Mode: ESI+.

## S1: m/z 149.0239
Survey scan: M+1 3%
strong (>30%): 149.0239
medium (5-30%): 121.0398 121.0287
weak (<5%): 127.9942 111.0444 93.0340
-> Ion formula C8H5O3+; adduct and structure open. Possibly formed in the source. (p = 1.00). tR 308 s. Energy setting: 30.
Annotated peaks: m/z 149.0239 C8H5O3+ precursor; m/z 121.0287 C7H5O2+; m/z 93.0340 C6H5O+

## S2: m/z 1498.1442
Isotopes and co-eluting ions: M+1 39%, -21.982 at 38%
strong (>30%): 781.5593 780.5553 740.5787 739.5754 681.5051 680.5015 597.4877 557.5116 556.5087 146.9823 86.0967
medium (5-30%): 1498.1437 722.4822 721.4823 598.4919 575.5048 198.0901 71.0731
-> No confident match or formula. tR 308 s. Energy setting: 30.

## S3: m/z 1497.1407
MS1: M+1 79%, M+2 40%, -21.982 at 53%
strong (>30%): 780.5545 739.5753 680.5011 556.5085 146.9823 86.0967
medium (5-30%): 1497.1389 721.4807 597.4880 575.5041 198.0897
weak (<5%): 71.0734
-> Unknown. tR 308 s. Energy setting: 30.

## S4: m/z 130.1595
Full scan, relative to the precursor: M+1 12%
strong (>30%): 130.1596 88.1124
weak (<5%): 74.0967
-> Ion formula C8H20N+; adduct and structure open. Class: Organonitrogen compounds. (p = 1.00). tR 309 s. Energy setting: 30.
Annotated peaks: m/z 130.1596 C8H20N+ precursor; m/z 88.1124 C5H14N+; m/z 74.0967 C4H12N+

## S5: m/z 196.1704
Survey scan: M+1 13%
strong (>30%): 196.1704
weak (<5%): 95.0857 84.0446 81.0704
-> Ion formula C12H22NO+; adduct and structure open. (p = 1.00). tR 310 s. Energy setting: 30.
Annotated peaks: m/z 196.1704 C12H22NO+ precursor; m/z 95.0857 C7H11+; m/z 84.0446 C4H6NO+; m/z 81.0704 C6H9+

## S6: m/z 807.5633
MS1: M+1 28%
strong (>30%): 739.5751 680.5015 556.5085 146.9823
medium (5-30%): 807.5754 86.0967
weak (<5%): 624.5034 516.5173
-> Unknown. tR 310 s. Energy setting: 30.

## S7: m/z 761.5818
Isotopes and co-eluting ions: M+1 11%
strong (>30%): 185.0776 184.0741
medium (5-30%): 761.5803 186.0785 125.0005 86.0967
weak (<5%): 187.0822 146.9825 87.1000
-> Unassigned. tR 310 s. Energy setting: 30.

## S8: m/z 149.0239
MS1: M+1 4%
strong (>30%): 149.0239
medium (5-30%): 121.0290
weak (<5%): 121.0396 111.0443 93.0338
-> Ion formula C8H5O3+; adduct and structure open. Possibly formed in the source. (p = 1.00). tR 310 s. Energy setting: 30.
Annotated peaks: m/z 149.0239 C8H5O3+ precursor; m/z 121.0290 C7H5O2+; m/z 93.0338 C6H5O+

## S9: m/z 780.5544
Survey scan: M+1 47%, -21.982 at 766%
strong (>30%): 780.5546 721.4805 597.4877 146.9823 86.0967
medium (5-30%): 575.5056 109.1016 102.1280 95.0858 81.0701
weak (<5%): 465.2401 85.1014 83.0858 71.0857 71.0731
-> Ion formula C42H80NNaO8P+; adduct and structure open. (p = 0.99). tR 311 s. Energy setting: 30.
Annotated peaks: m/z 780.5546 C42H80NNaO8P+ precursor; m/z 721.4805 C39H71NaO8P+; m/z 575.5056 C37H67O4+; m/z 465.2401 C23H39NaO6P+; m/z 146.9823 C2H5NaO4P+; m/z 109.1016 C8H13+; m/z 102.1280 C6H16N+; m/z 95.0858 C7H11+; m/z 86.0967 C5H12N+; m/z 81.0701 C6H9+; m/z 71.0857 C5H11+

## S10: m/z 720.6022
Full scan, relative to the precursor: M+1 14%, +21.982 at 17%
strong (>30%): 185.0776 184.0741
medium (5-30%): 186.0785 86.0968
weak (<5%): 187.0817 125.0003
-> Unassigned. tR 311 s. Energy setting: 30.

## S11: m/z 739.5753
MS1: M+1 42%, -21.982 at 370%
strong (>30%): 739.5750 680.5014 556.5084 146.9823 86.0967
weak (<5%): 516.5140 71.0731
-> C40H81N2NaO6P+; most likely C40H81N2O6P as [M+Na]+. No structure assigned. (p = 0.98). tR 311 s. Energy setting: 30.
Annotated peaks: m/z 739.5750 C40H81N2NaO6P+ precursor; m/z 680.5014 C37H72NNaO6P+; m/z 556.5084 C35H67NNaO2+; m/z 516.5140 C33H67NNaO+; m/z 146.9823 C2H5NaO4P+; m/z 86.0967 C5H12N+

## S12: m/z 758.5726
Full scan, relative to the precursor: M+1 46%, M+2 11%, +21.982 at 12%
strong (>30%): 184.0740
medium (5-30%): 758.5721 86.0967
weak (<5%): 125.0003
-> Lipid PC 34:2 (C42H80NO8P, [M+H]+); chains and positions are not fixed. (p = 0.99). tR 311 s. Energy setting: 30.
Annotated peaks: m/z 758.5721 C42H81NO8P+ precursor; m/z 184.0740 C5H15NO4P+; m/z 86.0967 C5H12N+

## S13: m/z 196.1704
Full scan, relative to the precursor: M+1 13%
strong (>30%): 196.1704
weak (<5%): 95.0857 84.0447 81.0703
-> Ion formula C12H22NO+; adduct and structure open. (p = 1.00). tR 312 s. Energy setting: 30.
Annotated peaks: m/z 196.1704 C12H22NO+ precursor; m/z 95.0857 C7H11+; m/z 84.0447 C4H6NO+; m/z 81.0703 C6H9+

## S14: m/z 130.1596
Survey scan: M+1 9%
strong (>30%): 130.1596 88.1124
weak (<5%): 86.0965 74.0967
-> Ion formula C8H20N+; adduct and structure open. (p = 1.00). tR 312 s. Energy setting: 30.
Annotated peaks: m/z 130.1596 C8H20N+ precursor; m/z 88.1124 C5H14N+; m/z 74.0967 C4H12N+

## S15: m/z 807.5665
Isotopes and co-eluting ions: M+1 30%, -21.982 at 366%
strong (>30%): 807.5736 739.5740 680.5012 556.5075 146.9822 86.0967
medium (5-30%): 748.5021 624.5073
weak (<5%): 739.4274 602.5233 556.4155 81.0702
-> Unassigned. tR 313 s. Energy setting: 30.

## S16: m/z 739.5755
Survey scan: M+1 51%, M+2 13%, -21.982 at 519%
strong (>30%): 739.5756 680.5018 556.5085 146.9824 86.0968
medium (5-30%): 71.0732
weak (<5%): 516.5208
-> C40H81N2NaO6P+; most likely C40H81N2O6P as [M+Na]+. No structure assigned. (p = 0.98). tR 313 s. Energy setting: 30.
Annotated peaks: m/z 739.5756 C40H81N2NaO6P+ precursor; m/z 680.5018 C37H72NNaO6P+; m/z 556.5085 C35H67NNaO2+; m/z 146.9824 C2H5NaO4P+; m/z 86.0968 C5H12N+

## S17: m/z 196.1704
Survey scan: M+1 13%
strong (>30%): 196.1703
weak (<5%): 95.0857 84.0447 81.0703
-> Ion formula C12H22NO+; adduct and structure open. (p = 1.00). tR 314 s. Energy setting: 30.
Annotated peaks: m/z 196.1703 C12H22NO+ precursor; m/z 95.0857 C7H11+; m/z 84.0447 C4H6NO+; m/z 81.0703 C6H9+

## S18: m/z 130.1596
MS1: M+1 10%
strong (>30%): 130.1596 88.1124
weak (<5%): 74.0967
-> Ion formula C8H20N+; adduct and structure open. Class: Organonitrogen compounds. (p = 1.00). tR 315 s. Energy setting: 30.
Annotated peaks: m/z 130.1596 C8H20N+ precursor; m/z 88.1124 C5H14N+; m/z 74.0967 C4H12N+

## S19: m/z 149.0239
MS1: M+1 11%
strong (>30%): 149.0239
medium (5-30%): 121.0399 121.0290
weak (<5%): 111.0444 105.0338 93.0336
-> Ion formula C8H5O3+; adduct and structure open. Possibly formed in the source. (p = 1.00). tR 316 s. Energy setting: 30.
Annotated peaks: m/z 149.0239 C8H5O3+ precursor; m/z 121.0290 C7H5O2+; m/z 105.0338 C7H5O+; m/z 93.0336 C6H5O+

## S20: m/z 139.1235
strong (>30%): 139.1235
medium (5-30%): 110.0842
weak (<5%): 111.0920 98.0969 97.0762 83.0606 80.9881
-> Ion formula C8H15N2+; adduct and structure open. (p = 0.99). tR 316 s. Energy setting: 30.
Annotated peaks: m/z 139.1235 C8H15N2+ precursor; m/z 111.0920 C6H11N2+; m/z 98.0969 C6H12N+; m/z 97.0762 C5H9N2+; m/z 83.0606 C4H7N2+

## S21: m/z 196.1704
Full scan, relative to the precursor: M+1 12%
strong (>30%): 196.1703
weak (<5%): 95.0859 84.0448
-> Ion formula C12H22NO+; adduct and structure open. (p = 0.99). tR 317 s. Energy setting: 30.
Annotated peaks: m/z 196.1703 C12H22NO+ precursor; m/z 95.0859 C7H11+; m/z 84.0448 C4H6NO+

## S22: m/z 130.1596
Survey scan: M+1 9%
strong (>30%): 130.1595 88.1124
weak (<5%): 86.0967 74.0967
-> Ion formula C8H20N+; adduct and structure open. (p = 1.00). tR 317 s. Energy setting: 30.
Annotated peaks: m/z 130.1595 C8H20N+ precursor; m/z 88.1124 C5H14N+; m/z 74.0967 C4H12N+

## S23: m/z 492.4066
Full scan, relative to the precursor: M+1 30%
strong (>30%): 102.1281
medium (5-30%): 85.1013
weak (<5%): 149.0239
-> Tentative composition C30H54NO4+. (p = 0.81). tR 319 s. Energy setting: 30.
Annotated peaks: m/z 85.1013 C6H13+

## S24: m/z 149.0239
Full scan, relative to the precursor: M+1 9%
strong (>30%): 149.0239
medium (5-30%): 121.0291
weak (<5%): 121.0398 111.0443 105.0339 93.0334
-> Ion formula C8H5O3+; adduct and structure open. Possibly formed in the source. (p = 1.00). tR 319 s. Energy setting: 30.
Annotated peaks: m/z 149.0239 C8H5O3+ precursor; m/z 121.0291 C7H5O2+; m/z 105.0339 C7H5O+; m/z 93.0334 C6H5O+

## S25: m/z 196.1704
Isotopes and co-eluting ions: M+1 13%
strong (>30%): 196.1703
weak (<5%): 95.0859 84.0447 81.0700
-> Ion formula C12H22NO+; adduct and structure open. (p = 1.00). tR 319 s. Energy setting: 30.
Annotated peaks: m/z 196.1703 C12H22NO+ precursor; m/z 95.0859 C7H11+; m/z 84.0447 C4H6NO+; m/z 81.0700 C6H9+

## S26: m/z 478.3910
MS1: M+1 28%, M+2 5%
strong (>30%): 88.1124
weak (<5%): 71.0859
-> Ion formula C29H52NO4+; adduct and structure open. Class: Steroids and steroid derivatives. (p = 0.92). tR 319 s. Energy setting: 30.
Annotated peaks: m/z 88.1124 C5H14N+

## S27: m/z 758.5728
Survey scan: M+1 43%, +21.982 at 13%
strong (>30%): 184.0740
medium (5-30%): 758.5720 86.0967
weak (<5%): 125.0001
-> Lipid PC 34:2 (C42H80NO8P, [M+H]+); chains and positions are not fixed. (p = 0.99). tR 320 s. Energy setting: 30.
Annotated peaks: m/z 758.5720 C42H81NO8P+ precursor; m/z 184.0740 C5H15NO4P+; m/z 125.0001 C2H6O4P+; m/z 86.0967 C5H12N+

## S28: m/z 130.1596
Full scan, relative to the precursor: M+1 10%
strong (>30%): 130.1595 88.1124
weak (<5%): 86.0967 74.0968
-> Ion formula C8H20N+; adduct and structure open. Class: Organonitrogen compounds. (p = 1.00). tR 320 s. Energy setting: 30.
Annotated peaks: m/z 130.1595 C8H20N+ precursor; m/z 88.1124 C5H14N+; m/z 74.0968 C4H12N+

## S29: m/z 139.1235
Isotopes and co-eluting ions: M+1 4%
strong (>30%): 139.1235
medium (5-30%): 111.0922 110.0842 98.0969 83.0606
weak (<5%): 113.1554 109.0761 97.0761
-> Ion formula C8H15N2+; adduct and structure open. (p = 0.99). tR 320 s. Energy setting: 30.
Annotated peaks: m/z 139.1235 C8H15N2+ precursor; m/z 111.0922 C6H11N2+; m/z 109.0761 C6H9N2+; m/z 98.0969 C6H12N+; m/z 97.0761 C5H9N2+; m/z 83.0606 C4H7N2+

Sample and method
MS platform: Thermo Q Exactive Plus Orbitrap
Run type: pooled QC
Method: CSH, positive mode
Run details: material: Jejunum
Data set: Metabolomics Analysis of Time-Series Gastrointestinal Lumen Samples
